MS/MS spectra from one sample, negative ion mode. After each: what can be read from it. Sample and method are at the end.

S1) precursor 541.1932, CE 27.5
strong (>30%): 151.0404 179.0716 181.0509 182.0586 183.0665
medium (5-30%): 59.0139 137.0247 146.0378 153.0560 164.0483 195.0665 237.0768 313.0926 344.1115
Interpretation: Composition C25H33O13-; not identified further.

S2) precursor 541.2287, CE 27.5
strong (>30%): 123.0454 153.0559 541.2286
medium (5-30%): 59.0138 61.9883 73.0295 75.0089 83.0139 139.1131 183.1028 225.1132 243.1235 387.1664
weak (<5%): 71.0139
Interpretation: Composition C26H37O12-; not identified further.

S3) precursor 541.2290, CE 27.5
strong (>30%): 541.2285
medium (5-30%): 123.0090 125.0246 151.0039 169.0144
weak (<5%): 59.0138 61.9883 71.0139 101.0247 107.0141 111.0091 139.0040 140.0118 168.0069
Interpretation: Composition C26H37O12-; not identified further.

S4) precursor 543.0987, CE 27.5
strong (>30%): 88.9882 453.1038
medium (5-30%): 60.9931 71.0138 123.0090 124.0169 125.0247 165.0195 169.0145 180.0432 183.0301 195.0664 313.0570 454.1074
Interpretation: Formula C22H24O16 ([M-H]-), rings plus double bonds: 11. No structure assigned.

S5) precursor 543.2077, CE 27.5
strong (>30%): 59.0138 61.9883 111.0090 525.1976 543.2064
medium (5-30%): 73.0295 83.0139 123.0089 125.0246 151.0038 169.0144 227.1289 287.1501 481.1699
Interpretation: Composition C25H35O13-; not identified further.

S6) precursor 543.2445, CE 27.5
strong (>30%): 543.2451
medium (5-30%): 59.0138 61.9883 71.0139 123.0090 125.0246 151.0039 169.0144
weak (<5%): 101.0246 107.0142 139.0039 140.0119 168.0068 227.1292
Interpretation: Composition C26H39O12-; not identified further.

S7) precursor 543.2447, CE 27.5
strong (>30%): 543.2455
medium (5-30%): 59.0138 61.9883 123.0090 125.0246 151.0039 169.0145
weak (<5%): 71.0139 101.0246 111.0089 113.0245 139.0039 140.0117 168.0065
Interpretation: Composition C26H39O12-; not identified further.

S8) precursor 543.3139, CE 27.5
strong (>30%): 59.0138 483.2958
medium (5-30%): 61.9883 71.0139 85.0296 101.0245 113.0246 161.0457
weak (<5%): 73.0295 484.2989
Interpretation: Composition C28H47O10-; not identified further. Class: Prenol lipids.

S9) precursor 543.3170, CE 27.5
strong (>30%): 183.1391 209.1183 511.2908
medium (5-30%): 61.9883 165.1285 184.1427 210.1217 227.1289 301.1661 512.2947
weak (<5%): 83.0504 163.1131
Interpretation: Ion C28H47O10-, likely [M-H]- of C28H48O10; structure open.

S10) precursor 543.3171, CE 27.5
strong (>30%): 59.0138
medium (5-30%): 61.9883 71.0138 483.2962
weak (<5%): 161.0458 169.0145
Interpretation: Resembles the [M+HCOO]- spectrum of Darutoside (CC1(C(O)CO)C=C2CCC3C(C)(C)C(OC4OC(CO)C(O)C(O)C4O)CCC3(C)C2CC1, m/z 529.3018); the precursor differs by +CH2. That gives C27H46O8 ([M+HCOO]-). Likely change: one more CH2 (methylated form or homolog). The scaffold is a hypothesis.

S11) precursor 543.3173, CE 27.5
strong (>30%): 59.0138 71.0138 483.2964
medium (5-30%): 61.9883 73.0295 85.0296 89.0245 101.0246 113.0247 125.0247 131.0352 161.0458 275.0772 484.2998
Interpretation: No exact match. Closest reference: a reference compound, C=C1C(OC2OC(CO)C(O)C(O)C2O)CC2C(C)(C)C(O)CCC2(C)C1CCC(C)=CCO ([M+HCOO]- 529.3018), shifted by +14.0157 (+CH2). Likely C27H46O8, observed as [M+HCOO]-. Suggests one more CH2 (methylated form or homolog). The formula is firmer than the structure.

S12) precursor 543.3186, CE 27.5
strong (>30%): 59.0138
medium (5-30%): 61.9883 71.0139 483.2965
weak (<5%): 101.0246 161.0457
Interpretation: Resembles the [M+HCOO]- spectrum of Darutoside (CC1(C(O)CO)C=C2CCC3C(C)(C)C(OC4OC(CO)C(O)C(O)C4O)CCC3(C)C2CC1, m/z 529.3018); the precursor differs by +CH2. Ion C28H47O10-, neutral C27H46O8. Likely change: one more CH2 (methylated form or homolog). The link is tentative.

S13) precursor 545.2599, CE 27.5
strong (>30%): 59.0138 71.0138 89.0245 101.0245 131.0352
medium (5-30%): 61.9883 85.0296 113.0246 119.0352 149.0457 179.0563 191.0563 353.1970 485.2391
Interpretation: Composition C26H41O12-; not identified further.

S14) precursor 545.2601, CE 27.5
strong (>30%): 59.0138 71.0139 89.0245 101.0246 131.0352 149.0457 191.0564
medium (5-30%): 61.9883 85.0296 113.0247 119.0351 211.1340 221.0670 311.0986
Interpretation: Composition C26H41O12-; not identified further.

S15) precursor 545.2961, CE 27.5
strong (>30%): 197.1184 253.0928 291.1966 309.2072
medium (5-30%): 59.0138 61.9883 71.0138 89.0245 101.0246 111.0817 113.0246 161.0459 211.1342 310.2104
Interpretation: Composition C27H45O11-; not identified further.

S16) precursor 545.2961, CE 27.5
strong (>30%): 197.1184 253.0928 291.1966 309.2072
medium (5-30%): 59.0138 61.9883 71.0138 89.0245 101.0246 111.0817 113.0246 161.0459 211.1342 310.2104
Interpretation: Composition C27H45O11-; not identified further.

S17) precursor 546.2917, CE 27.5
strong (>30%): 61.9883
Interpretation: Formula only (level 4): ion C26H44NO11-; adduct uncertain.

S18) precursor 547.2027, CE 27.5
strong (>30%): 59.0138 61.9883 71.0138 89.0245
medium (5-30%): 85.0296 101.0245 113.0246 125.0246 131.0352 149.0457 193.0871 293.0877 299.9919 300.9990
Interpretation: Composition C24H35O14-; not identified further.

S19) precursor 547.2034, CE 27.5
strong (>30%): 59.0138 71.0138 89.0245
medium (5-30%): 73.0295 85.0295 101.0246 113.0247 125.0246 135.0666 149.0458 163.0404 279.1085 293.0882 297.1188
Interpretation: Composition C24H35O14-; not identified further.

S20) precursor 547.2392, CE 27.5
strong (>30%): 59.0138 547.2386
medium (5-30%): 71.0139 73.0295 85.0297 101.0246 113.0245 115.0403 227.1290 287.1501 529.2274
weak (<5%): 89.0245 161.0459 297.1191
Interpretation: Composition C25H39O13-; not identified further.

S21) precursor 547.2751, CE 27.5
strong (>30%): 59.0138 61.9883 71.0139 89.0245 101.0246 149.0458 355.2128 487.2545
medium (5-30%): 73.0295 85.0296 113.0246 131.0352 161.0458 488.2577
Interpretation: Composition C26H43O12-; not identified further.

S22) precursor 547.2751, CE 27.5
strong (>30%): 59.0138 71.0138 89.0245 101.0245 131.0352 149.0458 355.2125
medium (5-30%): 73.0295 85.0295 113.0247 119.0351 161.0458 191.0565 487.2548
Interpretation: Composition C26H43O12-; not identified further.

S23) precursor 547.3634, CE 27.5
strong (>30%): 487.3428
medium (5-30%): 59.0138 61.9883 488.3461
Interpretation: Composition C32H51O7-; not identified further. Class: Prenol lipids.

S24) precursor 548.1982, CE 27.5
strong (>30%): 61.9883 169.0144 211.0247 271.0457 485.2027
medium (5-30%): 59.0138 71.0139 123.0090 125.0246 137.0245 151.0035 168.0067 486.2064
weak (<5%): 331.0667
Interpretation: Precursor ion composition C23H34NO14-; no structure assigned.

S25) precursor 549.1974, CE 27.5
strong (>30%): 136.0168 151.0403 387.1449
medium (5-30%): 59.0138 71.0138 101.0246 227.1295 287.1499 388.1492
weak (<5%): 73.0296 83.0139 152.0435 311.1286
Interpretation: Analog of Symplocosin (COc1cc(C2OCC3C(c4ccc(OC5OC(CO)C(O)C(O)C5O)c(OC)c4)OCC23)ccc1O); mass difference +30.0106, +CH2O. Formula C27H34O12, [M-H]-. Treat the relationship as a lead only.

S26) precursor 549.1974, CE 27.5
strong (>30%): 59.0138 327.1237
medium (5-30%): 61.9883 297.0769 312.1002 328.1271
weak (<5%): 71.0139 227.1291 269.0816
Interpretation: Ion C27H33O12-, likely [M+CH3COO]- of C25H30O10; structure open.

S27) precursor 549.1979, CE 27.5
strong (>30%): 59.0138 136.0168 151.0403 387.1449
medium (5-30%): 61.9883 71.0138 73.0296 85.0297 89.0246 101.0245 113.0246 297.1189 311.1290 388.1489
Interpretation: Composition C27H33O12-; not identified further.

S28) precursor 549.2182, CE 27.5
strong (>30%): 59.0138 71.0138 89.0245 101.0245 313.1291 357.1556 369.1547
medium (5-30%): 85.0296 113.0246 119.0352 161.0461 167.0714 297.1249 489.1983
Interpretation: Composition C24H37O14-; not identified further.

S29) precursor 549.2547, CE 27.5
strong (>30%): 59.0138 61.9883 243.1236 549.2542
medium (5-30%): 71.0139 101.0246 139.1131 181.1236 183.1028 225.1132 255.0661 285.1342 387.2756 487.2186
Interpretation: Composition C25H41O13-; not identified further.

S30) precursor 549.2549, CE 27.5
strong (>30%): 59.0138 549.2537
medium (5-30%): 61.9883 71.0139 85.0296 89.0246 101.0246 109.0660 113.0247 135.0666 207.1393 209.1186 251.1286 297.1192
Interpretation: Composition C25H41O13-; not identified further.

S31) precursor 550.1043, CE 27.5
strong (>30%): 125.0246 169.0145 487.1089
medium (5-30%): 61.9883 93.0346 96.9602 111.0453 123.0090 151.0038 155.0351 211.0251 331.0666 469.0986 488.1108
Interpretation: Precursor ion composition C20H24NO17-; no structure assigned.

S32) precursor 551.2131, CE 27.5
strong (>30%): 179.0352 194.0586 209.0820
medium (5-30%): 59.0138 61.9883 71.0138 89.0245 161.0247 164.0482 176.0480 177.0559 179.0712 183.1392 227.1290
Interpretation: Composition C27H35O12-; not identified further.

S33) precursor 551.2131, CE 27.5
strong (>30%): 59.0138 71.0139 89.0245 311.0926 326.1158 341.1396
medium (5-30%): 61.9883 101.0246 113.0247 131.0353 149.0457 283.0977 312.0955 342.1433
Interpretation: Composition C27H35O12-; not identified further.

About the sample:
Study organism: Quercus aliena var. acutiserrata
MS platform: Q Exactive
Data set: Reference metabolome of Quercus aliena var. acutiserrata, several tissues, redundant spectra removed
